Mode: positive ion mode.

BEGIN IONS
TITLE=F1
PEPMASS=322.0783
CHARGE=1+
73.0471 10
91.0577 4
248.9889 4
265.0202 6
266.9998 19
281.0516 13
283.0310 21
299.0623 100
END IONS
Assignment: Unknown. tR 82 s. CE 40.

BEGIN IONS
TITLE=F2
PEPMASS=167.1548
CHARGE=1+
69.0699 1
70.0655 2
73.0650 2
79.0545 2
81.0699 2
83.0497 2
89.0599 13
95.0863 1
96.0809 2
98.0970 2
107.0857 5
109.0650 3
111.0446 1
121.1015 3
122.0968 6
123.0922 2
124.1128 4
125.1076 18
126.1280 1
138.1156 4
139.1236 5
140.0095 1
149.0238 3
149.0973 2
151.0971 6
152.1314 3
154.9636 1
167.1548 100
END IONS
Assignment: Ion formula C10H19N2+; adduct and structure open. Confidence 0.96. tR 70 s. CE 40.
Assigned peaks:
  69.0699 = C5H9+ (C5H10N2 lost)
  70.0655 = C4H8N+ (C6H11N lost)
  79.0545 = C6H7+ (C4H12N2 lost)
  81.0699 = C6H9+ (C4H10N2 lost)
  95.0863 = C7H11+ (C3H8N2 lost)
  96.0809 = C6H10N+ (C4H9N lost)
  98.0970 = C6H12N+ (C4H7N lost)
  107.0857 = C8H11+ (C2H8N2 lost)
  121.1015 = C9H13+ (CH6N2 lost)
  122.0968 = C8H12N+ (C2H7N lost)
  123.0922 = C7H11N2+ (C3H8 lost)
  124.1128 = C8H14N+ (C2H5N lost)
  125.1076 = C7H13N2+ (C3H6 lost)
  126.1280 = C8H16N+ (C2H3N lost)
  139.1236 = C8H15N2+ (C2H4 lost)
  167.1548 = precursor

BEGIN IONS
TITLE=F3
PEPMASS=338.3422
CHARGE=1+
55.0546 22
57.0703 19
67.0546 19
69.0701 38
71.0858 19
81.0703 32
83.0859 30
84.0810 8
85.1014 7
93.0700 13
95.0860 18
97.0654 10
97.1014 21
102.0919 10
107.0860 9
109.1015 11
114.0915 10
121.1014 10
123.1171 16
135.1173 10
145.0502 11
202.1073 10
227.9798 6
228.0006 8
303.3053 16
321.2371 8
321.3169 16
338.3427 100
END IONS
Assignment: C22H43NO, [M+H]+: FA 22:1 amide or an isomer (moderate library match). Compound class: fatty acid amide. tR 72 s. CE 40.
Assigned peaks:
  55.0546 = C4H7+
  57.0703 = C4H9+
  67.0546 = C5H7+
  69.0701 = C5H9+
  71.0858 = C5H11+
  81.0703 = C6H9+
  83.0859 = C6H11+
  85.1014 = C6H13+
  93.0700 = C7H9+
  95.0860 = C7H11+
  97.0654 = C6H9O+
  97.1014 = C7H13+
  107.0860 = C8H11+
  109.1015 = C8H13+
  114.0915 = C6H12NO+
  121.1014 = C9H13+
  123.1171 = C9H15+
  135.1173 = C10H15+
  303.3053 = C22H39+ (H2O + NH3 lost)
  321.3169 = C22H41O+ (NH3 lost)
  338.3427 = precursor

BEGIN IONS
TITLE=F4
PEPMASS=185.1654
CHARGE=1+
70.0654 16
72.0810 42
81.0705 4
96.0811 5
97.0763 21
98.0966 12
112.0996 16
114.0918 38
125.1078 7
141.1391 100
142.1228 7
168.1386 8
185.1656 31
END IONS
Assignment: Ion formula C10H21N2O+; adduct and structure open. Confidence 0.95. tR 69 s. CE 40.
Assigned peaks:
  70.0654 = C4H8N+ (C6H13NO lost)
  72.0810 = C4H10N+ (C6H11NO lost)
  96.0811 = C6H10N+ (C4H11NO lost)
  97.0763 = C5H9N2+ (C5H12O lost)
  98.0966 = C6H12N+ (C4H9NO lost)
  114.0918 = C6H12NO+ (C4H9N lost)
  125.1078 = C7H13N2+ (C3H8O lost)
  141.1391 = C8H17N2+ (C2H4O lost)
  142.1228 = C8H16NO+ (C2H5N lost)
  168.1386 = C10H18NO+ (NH3 lost)
  185.1656 = precursor

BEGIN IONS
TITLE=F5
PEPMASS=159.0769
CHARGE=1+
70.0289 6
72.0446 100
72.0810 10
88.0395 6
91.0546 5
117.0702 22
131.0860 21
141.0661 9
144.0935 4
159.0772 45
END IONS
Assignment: Ion formula C6H11N2O3+; adduct and structure open. Confidence 0.99. tR 80 s. CE 40.
Assigned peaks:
  70.0289 = C3H4NO+ (C3H7NO2 lost)
  72.0446 = C3H6NO+ (C3H5NO2 lost)
  72.0810 = C4H10N+ (C2HNO3 lost)
  88.0395 = C3H6NO2+ (C3H5NO lost)
  141.0661 = C6H9N2O2+ (H2O lost)
  159.0772 = precursor

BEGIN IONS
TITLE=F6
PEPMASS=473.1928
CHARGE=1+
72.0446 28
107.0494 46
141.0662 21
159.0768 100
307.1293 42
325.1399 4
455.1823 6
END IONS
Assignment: Best ion formula, uncertain: C24H29N2O8+. Confidence 0.82. tR 79 s. CE 40.
Assigned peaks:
  72.0446 = C3H6NO+
  107.0494 = C7H7O+
  141.0662 = C6H9N2O2+
  159.0768 = C6H11N2O3+
  307.1293 = C15H19N2O5+ (C9H10O3 lost)
  455.1823 = C24H27N2O7+ (H2O lost)

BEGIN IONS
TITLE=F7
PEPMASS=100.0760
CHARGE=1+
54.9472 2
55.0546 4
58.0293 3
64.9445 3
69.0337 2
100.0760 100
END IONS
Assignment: Ion formula C5H10NO+; adduct and structure open. Confidence 0.98. tR 72 s. CE 40.
Assigned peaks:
  55.0546 = C4H7+ (CH3NO lost)
  58.0293 = C2H4NO+ (C3H6 lost)
  69.0337 = C4H5O+ (CH5N lost)
  100.0760 = precursor

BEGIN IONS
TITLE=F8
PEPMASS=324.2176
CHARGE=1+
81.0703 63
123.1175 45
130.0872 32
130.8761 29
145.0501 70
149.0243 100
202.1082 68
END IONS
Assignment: Best ion formula, uncertain: C18H30NO4+. Confidence 0.79. tR 70 s. CE 40.
Assigned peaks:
  81.0703 = C6H9+
  123.1175 = C9H15+
  130.0872 = C6H12NO2+ (C12H18O2 lost)
  145.0501 = C6H9O4+ (C12H21N lost)
  149.0243 = C8H5O3+ (C10H25NO lost)
  202.1082 = C9H16NO4+ (C9H14 lost)

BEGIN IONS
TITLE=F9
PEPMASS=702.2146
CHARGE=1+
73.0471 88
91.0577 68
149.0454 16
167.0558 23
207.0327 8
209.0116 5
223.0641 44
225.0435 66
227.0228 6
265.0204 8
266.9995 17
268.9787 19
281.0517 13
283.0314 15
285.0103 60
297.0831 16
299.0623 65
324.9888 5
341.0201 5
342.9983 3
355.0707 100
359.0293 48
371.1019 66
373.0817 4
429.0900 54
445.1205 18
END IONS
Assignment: Unknown. tR 81 s. CE 40.

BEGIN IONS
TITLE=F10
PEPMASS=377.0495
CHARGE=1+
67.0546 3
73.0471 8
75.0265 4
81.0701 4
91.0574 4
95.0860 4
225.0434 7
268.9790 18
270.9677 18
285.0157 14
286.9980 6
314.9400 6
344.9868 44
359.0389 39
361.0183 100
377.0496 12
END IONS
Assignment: No annotation. tR 75 s. CE 40.

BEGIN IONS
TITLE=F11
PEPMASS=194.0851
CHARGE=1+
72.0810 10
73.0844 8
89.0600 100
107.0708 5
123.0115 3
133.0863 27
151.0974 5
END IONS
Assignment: Ion formula C7H16NO3S+; adduct and structure open. Confidence 0.90. tR 71 s. CE 40.
Assigned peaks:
  72.0810 = C4H10N+ (C3H6O3S lost)
  89.0600 = C4H9O2+ (C3H7NOS lost)
  107.0708 = C4H11O3+ (C3H5NS lost)
  133.0863 = C6H13O3+ (CH3NS lost)

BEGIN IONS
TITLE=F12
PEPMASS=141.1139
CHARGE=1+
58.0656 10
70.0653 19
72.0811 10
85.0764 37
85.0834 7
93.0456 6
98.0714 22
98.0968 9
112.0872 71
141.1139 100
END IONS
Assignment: C6H13N4+; most likely C6H12N4 as [M+H]+. No structure assigned. Class: Diazinanes. Confidence 0.98. tR 76 s. CE 40.
Assigned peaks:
  58.0656 = C3H8N+ (C3H5N3 lost)
  70.0653 = C4H8N+ (C2H5N3 lost)
  72.0811 = C4H10N+ (C2H3N3 lost)
  85.0764 = C4H9N2+ (C2H4N2 lost)
  98.0714 = C4H8N3+ (C2H5N lost)
  112.0872 = C5H10N3+ (CH3N lost)
  141.1139 = precursor
Candidates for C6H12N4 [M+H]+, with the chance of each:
  Methenamine, C1N2CN3CN1CN(C2)C3 (30%)
  1,3,5,7-tetrazatricyclo[5.1.1.13,5]decane, C1N2CN1CN1CN(C1)C2 (7%)
  1,2,3,4,5,6,7,8-octahydropyrazino[2,3-b]pyrazine, C1CNC2=C(N1)NCCN2 (6%)
  none of these (57%)

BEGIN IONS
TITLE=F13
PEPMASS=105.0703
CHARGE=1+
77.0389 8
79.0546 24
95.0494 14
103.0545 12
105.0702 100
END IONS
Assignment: Ion formula C8H9+; adduct and structure open. Confidence 1.00. tR 75 s. CE 40.
Assigned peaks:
  77.0389 = C6H5+ (C2H4 lost)
  79.0546 = C6H7+ (C2H2 lost)
  105.0702 = precursor

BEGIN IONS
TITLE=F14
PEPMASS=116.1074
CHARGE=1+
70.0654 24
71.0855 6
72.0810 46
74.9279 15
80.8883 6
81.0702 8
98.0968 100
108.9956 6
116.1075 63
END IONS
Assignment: Ion formula C6H14NO+; adduct and structure open. Confidence 1.00. tR 76 s. CE 40.
Assigned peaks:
  70.0654 = C4H8N+ (C2H6O lost)
  71.0855 = C5H11+ (CH3NO lost)
  72.0810 = C4H10N+ (C2H4O lost)
  81.0702 = C6H9+ (H2O + NH3 lost)
  98.0968 = C6H12N+ (H2O lost)
  116.1075 = precursor

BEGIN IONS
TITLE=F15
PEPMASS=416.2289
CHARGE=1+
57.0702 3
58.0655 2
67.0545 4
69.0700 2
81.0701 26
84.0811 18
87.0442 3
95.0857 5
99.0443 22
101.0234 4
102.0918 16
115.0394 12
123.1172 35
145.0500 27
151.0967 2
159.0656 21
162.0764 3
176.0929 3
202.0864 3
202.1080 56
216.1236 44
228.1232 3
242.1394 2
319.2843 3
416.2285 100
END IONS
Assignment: Ion formula C20H34NO8+; adduct and structure open. Confidence 0.96. tR 77 s. CE 40.
Assigned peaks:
  57.0702 = C4H9+
  58.0655 = C3H8N+
  67.0545 = C5H7+
  81.0701 = C6H9+
  84.0811 = C5H10N+
  87.0442 = C4H7O2+
  95.0857 = C7H11+
  99.0443 = C5H7O2+
  101.0234 = C4H5O3+
  102.0918 = C5H12NO+
  115.0394 = C5H7O3+
  123.1172 = C9H15+
  145.0500 = C6H9O4+
  151.0967 = C6H15O4+
  159.0656 = C7H11O4+
  162.0764 = C6H12NO4+
  176.0929 = C7H14NO4+
  202.0864 = C12H12NO2+
  202.1080 = C9H16NO4+
  216.1236 = C10H18NO4+
  228.1232 = C11H18NO4+ (C9H16O4 lost)
  416.2285 = precursor

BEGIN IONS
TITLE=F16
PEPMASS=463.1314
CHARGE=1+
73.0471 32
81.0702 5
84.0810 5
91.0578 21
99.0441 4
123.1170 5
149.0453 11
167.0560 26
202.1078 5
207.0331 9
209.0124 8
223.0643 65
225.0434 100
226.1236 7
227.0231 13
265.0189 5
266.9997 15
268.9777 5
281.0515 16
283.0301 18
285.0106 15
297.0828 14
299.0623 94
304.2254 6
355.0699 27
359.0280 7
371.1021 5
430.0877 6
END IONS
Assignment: No confident match or formula. tR 82 s. CE 40.

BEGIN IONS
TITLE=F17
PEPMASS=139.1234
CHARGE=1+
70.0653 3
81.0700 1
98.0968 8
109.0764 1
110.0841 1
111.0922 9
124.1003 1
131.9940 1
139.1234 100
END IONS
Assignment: Ion formula C8H15N2+; adduct and structure open. Confidence 1.00. tR 75 s. CE 40.
Assigned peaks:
  70.0653 = C4H8N+ (C4H7N lost)
  81.0700 = C6H9+ (C2H6N2 lost)
  98.0968 = C6H12N+ (C2H3N lost)
  109.0764 = C6H9N2+ (C2H6 lost)
  111.0922 = C6H11N2+ (C2H4 lost)
  139.1234 = precursor

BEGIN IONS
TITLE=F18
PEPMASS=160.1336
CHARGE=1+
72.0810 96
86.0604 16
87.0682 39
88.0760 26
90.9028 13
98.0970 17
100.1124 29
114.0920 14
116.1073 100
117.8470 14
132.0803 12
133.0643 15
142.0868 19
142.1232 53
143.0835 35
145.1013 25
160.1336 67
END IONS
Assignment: Ion formula C8H18NO2+; adduct and structure open. Confidence 1.00. tR 69 s. CE 40.
Assigned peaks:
  72.0810 = C4H10N+ (C4H8O2 lost)
  86.0604 = C4H8NO+ (C4H10O lost)
  88.0760 = C4H10NO+ (C4H8O lost)
  98.0970 = C6H12N+ (C2H6O2 lost)
  100.1124 = C6H14N+ (C2H4O2 lost)
  114.0920 = C6H12NO+ (C2H6O lost)
  116.1073 = C6H14NO+ (C2H4O lost)
  142.1232 = C8H16NO+ (H2O lost)
  160.1336 = precursor

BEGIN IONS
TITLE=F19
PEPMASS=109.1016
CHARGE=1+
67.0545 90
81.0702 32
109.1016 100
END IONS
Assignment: Ion formula C8H13+; adduct and structure open. Confidence 1.00. tR 72 s. CE 40.
Assigned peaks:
  67.0545 = C5H7+ (C3H6 lost)
  81.0702 = C6H9+ (C2H4 lost)
  109.1016 = precursor

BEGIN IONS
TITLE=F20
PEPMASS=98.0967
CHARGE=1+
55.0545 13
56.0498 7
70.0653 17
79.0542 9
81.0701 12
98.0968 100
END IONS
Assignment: Ion formula C6H12N+; adduct and structure open. Confidence 1.00. tR 71 s. CE 40.
Assigned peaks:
  55.0545 = C4H7+ (C2H5N lost)
  56.0498 = C3H6N+ (C3H6 lost)
  70.0653 = C4H8N+ (C2H4 lost)
  81.0701 = C6H9+ (NH3 lost)
  98.0968 = precursor

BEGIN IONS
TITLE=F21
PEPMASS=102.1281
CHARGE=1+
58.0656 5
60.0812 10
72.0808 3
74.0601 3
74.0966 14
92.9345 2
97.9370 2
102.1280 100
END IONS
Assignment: Ion formula C6H16N+; adduct and structure open. Class: Organonitrogen compounds. Confidence 1.00. tR 77 s. CE 40.
Assigned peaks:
  58.0656 = C3H8N+ (C3H8 lost)
  60.0812 = C3H10N+ (C3H6 lost)
  72.0808 = C4H10N+ (C2H6 lost)
  74.0966 = C4H12N+ (C2H4 lost)
  102.1280 = precursor

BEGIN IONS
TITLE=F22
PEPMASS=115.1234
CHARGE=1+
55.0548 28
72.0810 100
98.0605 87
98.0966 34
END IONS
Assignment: Ion formula C6H15N2+; adduct and structure open. Confidence 1.00. tR 69 s. CE 40.
Assigned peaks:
  55.0548 = C4H7+ (C2H8N2 lost)
  72.0810 = C4H10N+ (C2H5N lost)
  98.0966 = C6H12N+ (NH3 lost)

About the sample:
Mass spectrometer: Thermo Q Exactive HF-X Orbitrap
Method: positive ion data-dependent MS/MS
Run type: pooled QC
Run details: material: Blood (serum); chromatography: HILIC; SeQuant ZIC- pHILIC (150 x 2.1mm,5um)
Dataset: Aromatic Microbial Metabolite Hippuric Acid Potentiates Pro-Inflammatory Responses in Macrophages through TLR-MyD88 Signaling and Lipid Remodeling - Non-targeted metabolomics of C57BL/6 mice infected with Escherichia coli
